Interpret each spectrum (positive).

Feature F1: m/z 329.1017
Dominant, over 60%	311.092 [C18H15O5+ loss of H2O]
Major, 25 to 60%	283.096 [C17H15O4+ loss of CH2O2] 329.101 [precursor]
Minor, 5 to 25%	107.050 [C7H7O+] 189.057 195.080 [C14H11O+] 223.075 [C15H11O2+] 241.085 [C15H13O3+ loss of C3H4O3] 251.071 [C16H11O3+ loss of C2H6O3] 265.085 [C17H13O3+ loss of CH2O2 + H2O] 269.081 [C16H13O4+ loss of C2H4O2] 284.100 312.097
Trace, up to 5%	98.097 169.131 177.072 194.070 196.084 197.126 213.096 219.084 224.078 237.091 293.082 309.217 312.150 313.095 327.155
Which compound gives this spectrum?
Composition C18H17O6+; not identified further. (p = 1.00). Elutes at 166 s.

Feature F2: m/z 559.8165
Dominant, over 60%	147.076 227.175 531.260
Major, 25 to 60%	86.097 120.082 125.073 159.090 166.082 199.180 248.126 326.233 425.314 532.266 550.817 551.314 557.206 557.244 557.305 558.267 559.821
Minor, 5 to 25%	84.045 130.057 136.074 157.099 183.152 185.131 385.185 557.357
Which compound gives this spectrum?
Unassigned. Elutes at 227 s.

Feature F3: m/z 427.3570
Dominant, over 60%	205.158 [C14H21O+] 427.357 [precursor]
Major, 25 to 60%	95.085 [C7H11+] 175.148 [C13H19+] 177.164 [C13H21+] 189.164 [C14H21+] 193.158 [C13H21O+] 207.175 [C14H23O+] 219.175 [C15H23O+] 233.190 [C16H25O+] 409.347 [C29H45O+ loss of H2O]
Minor, 5 to 25%	107.086 [C8H11+] 109.102 [C8H13+] 119.085 [C9H11+] 121.102 [C9H13+] 133.101 [C10H13+] 135.117 [C10H15+] 147.118 149.131 159.117 [C12H15+] 161.132 [C12H17+] 173.133 [C13H17+] 187.150 201.163 [C15H21+] 203.180 [C15H23+] 215.181 221.190 [C15H25O+] 425.335
Annotation?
Composition C29H47O2+; not identified further. Likely class: Prenol lipids. (p = 1.00). Elutes at 438 s.

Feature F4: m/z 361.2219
Dominant, over 60%	129.018 [C5H5O4+] 185.081 [C9H13O4+]
Major, 25 to 60%	259.154 [C13H23O5+]
Minor, 5 to 25%	139.003 157.012 [C6H5O5+] 186.084 260.157 359.294
Trace, up to 5%	95.087 111.008 [C5H3O3+] 115.074 121.100 130.023 135.117 147.028 149.135 163.149 177.164 181.120 191.177 195.139 203.092 213.074 231.089 249.185 323.273 341.284 361.221 [precursor]
What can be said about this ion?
Putatively Tributyl citrate (C18H32O7, [M+H]+): CCCCOC(=O)CC(O)(CC(=O)OCCCC)C(=O)OCCCC. Class: Carboxylic acids and derivatives. Elutes at 470 s.

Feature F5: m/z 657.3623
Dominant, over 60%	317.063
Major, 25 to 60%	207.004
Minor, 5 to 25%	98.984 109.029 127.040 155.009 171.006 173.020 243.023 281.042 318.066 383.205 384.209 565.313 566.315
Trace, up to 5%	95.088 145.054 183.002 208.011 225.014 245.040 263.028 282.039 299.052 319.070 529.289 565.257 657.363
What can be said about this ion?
Unassigned. Elutes at 470 s.

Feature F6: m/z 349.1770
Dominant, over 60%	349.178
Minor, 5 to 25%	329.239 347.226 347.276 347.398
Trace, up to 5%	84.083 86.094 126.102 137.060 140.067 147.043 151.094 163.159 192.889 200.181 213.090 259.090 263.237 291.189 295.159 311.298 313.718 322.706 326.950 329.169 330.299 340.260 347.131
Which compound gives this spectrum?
Unassigned. Elutes at 502 s.

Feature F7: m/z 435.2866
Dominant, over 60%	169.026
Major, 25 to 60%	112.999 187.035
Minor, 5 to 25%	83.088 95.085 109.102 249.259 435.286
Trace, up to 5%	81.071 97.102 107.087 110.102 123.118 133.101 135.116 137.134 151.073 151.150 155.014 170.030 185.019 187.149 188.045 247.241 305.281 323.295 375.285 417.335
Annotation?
Unassigned. Elutes at 542 s.

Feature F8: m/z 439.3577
Dominant, over 60%	439.358 [precursor]
Major, 25 to 60%	191.179 [C14H23+] 203.179 [C15H23+]
Minor, 5 to 25%	113.000 149.131 151.075 [C9H11O2+] 163.148 [C12H19+] 169.027 175.148 [C13H19+] 189.165 [C14H21+] 192.183 201.163 204.182 205.194 [C15H25+] 217.197 247.170 [C16H23O2+] 249.183 393.353 437.305
Trace, up to 5%	95.086 [C7H11+] 109.101 [C8H13+] 119.085 [C9H11+] 121.101 [C9H13+] 133.102 [C10H13+] 135.116 [C10H15+] 147.118 235.170 [C15H23O2+] 250.185
Best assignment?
Composition C30H47O2+; not identified further. Likely class: Prenol lipids. (p = 1.00). Elutes at 550 s.

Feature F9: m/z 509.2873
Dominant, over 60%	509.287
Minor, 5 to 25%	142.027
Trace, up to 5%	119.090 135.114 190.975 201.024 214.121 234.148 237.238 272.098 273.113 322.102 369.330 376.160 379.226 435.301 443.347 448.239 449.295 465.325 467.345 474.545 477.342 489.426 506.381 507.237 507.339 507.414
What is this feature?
No confident match or formula. Elutes at 557 s.

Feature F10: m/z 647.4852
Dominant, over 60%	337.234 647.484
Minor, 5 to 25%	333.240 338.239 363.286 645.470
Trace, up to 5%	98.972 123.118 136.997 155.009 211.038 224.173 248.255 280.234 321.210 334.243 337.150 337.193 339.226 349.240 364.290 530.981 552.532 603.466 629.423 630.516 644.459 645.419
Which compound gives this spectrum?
Unassigned. Elutes at 611 s.

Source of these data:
Source: Mus musculus
Mass spectrometer: maXis
Sample: treatment: poly I:C, no Streptococcus; material: cecum
Study: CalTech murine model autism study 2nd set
